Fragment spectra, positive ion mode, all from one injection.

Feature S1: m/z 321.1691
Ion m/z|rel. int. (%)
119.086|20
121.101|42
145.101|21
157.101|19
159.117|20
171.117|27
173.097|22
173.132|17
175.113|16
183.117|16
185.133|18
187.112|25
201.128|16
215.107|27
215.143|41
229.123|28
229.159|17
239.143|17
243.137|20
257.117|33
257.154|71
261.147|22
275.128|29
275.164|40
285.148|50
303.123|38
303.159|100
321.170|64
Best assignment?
The ion is C18H25O5+. Confidence 1.00. tR 5.6 min.

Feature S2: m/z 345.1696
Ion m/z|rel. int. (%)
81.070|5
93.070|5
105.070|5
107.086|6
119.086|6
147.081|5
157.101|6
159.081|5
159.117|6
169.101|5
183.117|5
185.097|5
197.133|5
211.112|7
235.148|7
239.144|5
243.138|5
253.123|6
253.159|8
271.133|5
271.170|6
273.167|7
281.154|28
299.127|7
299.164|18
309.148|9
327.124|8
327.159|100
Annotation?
Unassigned. tR 5.6 min.

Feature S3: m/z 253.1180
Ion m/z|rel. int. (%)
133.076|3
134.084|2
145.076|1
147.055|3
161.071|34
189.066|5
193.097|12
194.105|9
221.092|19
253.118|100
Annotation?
The ion is C12H17N2O4+. Confidence 1.00. tR 5.6 min.

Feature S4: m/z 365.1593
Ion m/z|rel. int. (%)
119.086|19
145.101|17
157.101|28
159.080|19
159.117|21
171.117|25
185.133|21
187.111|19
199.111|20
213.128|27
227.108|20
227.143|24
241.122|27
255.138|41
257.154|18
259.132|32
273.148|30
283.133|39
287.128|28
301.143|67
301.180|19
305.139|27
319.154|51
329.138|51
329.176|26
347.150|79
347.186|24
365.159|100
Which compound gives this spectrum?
Ion C19H25O7+, likely [M+H]+ of C19H24O7; structure open. Confidence 0.89. tR 5.6 min.

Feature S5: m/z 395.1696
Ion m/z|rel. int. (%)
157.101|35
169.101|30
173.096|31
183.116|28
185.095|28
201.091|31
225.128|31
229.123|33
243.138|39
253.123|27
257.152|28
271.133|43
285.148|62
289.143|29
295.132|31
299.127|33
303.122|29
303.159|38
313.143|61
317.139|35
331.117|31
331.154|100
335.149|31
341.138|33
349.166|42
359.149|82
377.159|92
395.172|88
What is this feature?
Ion C20H27O8+, likely [M+H]+ of C20H26O8; structure open. Confidence 0.84. tR 5.7 min.

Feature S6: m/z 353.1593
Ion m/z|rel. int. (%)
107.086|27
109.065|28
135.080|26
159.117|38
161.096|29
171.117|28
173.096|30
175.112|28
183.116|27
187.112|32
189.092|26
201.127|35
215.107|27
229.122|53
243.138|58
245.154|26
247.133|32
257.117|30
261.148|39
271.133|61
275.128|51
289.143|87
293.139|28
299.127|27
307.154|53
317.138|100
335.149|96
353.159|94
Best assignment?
Ion C18H25O7+, likely [M+H]+ of C18H24O7; structure open. Confidence 0.92. tR 5.7 min.

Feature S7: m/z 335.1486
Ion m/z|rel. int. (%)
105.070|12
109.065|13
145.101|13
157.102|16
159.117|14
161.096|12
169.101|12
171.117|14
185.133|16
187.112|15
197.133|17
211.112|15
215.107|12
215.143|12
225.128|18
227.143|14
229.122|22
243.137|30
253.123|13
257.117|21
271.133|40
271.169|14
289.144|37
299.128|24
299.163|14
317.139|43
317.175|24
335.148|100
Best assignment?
The ion is C18H23O6+. Confidence 1.00. tR 5.7 min.

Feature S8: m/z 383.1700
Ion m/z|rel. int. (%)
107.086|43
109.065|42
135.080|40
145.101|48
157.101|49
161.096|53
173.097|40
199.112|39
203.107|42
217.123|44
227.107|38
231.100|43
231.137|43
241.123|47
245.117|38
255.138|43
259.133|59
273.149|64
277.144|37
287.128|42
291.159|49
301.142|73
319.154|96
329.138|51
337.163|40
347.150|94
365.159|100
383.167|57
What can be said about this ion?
No confident match or formula. tR 5.7 min.

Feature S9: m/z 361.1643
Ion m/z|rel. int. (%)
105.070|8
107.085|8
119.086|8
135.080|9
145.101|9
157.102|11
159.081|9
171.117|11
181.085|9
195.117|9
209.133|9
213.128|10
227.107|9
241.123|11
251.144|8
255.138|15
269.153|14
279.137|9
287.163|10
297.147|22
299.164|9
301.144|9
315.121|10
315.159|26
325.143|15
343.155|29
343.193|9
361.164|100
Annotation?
The ion is C20H25O6+. Confidence 1.00. tR 5.7 min.

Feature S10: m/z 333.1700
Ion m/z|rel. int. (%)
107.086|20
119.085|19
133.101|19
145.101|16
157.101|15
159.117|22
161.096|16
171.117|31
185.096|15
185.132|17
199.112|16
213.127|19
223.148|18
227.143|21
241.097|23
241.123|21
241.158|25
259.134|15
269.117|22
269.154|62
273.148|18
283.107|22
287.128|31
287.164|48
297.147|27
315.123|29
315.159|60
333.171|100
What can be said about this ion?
The ion is C19H25O5+. Confidence 1.00. tR 5.8 min.

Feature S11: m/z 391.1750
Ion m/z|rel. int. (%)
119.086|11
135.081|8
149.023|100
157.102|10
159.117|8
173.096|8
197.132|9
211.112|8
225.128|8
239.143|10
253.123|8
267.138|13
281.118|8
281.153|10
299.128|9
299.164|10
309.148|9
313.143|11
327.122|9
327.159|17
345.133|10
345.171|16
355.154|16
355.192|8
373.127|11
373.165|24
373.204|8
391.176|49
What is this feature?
The ion is C21H27O7+. Confidence 1.00. tR 5.8 min.

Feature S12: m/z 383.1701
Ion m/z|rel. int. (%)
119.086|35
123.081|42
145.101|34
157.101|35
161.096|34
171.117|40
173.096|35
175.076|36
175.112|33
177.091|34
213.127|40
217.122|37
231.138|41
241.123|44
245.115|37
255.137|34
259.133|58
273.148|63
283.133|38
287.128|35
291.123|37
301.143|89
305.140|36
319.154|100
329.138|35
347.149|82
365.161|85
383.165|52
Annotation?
No confident match or formula. tR 5.8 min.

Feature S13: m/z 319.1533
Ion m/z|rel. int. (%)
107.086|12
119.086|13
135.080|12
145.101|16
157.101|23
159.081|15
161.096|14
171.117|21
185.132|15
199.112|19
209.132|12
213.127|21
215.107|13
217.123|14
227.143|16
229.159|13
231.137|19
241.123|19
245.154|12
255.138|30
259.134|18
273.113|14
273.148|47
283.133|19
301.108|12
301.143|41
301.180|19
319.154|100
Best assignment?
The ion is C18H23O5+. Confidence 1.00. tR 5.8 min.

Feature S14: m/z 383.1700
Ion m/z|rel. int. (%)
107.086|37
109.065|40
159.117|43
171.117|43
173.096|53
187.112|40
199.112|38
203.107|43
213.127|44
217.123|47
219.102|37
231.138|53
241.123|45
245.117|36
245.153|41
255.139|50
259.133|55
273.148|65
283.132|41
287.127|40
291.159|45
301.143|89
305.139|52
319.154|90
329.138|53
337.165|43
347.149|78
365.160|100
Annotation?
Ion C19H27O8+, likely [M+H]+ of C19H26O8; structure open. Confidence 0.94. tR 5.9 min.

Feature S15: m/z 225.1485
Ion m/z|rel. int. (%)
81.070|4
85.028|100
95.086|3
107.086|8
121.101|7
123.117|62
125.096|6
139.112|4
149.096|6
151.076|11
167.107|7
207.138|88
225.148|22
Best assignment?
Ion C13H21O3+, likely [M+H]+ of C13H20O3; structure open. Confidence 0.96. tR 5.9 min.

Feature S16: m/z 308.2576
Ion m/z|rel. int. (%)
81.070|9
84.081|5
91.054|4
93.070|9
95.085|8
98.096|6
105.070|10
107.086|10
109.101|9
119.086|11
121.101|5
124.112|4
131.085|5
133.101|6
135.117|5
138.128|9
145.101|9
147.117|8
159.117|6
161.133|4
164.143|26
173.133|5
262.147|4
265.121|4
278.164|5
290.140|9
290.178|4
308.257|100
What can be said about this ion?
The ion is C19H34NO2+. Confidence 0.94. tR 5.9 min.

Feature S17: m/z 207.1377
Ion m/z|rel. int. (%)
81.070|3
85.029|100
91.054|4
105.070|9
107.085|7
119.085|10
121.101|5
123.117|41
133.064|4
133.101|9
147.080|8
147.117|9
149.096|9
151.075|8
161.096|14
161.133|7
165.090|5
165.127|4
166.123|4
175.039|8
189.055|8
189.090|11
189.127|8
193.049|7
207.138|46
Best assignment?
The ion is C13H19O2+. Confidence 0.99. tR 5.9 min.

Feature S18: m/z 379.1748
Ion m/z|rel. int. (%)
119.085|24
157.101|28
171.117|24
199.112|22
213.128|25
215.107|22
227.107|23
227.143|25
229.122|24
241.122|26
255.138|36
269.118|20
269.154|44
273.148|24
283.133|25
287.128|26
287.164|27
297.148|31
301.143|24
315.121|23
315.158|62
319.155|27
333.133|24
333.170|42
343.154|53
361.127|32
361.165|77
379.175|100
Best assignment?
Ion C20H27O7+, likely [M+H]+ of C20H26O7; structure open. Confidence 0.93. tR 5.9 min.

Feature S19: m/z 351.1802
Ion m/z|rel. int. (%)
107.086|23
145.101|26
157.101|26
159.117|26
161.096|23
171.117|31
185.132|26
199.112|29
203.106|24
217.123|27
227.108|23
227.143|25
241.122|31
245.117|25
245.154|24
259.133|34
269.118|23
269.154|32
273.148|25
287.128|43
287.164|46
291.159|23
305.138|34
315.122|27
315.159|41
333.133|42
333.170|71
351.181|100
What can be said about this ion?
Ion C19H27O6+, likely [M+H]+ of C19H26O6; structure open. Confidence 0.90. tR 6.0 min.

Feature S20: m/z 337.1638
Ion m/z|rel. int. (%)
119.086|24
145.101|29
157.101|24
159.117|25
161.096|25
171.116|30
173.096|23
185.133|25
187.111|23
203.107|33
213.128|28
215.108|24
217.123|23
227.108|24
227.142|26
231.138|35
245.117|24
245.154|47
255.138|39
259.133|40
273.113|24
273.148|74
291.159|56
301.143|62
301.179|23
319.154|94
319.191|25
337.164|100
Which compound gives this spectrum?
The ion is C18H25O6+. Confidence 1.00. tR 6.0 min.

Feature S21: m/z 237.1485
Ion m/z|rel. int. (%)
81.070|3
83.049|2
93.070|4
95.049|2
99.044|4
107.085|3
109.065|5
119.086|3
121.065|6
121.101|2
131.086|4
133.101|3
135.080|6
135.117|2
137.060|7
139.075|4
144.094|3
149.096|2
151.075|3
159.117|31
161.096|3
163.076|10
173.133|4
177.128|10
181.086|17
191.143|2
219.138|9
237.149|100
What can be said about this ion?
Ion C14H21O3+, likely [M+H]+ of C14H20O3; structure open. Confidence 0.90. tR 6.0 min.

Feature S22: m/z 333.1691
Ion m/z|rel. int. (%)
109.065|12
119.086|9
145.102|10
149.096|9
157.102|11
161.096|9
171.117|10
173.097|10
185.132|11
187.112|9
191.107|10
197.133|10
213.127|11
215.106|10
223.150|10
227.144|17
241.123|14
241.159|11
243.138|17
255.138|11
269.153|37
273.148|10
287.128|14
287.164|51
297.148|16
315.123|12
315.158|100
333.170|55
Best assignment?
The ion is C19H25O5+. Confidence 1.00. tR 6.1 min.

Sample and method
Source given for the study: environmental samples
Acquired on: Q Exactive
Method: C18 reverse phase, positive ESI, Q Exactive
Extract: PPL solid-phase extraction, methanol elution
Material: seawater dissolved organic matter
Data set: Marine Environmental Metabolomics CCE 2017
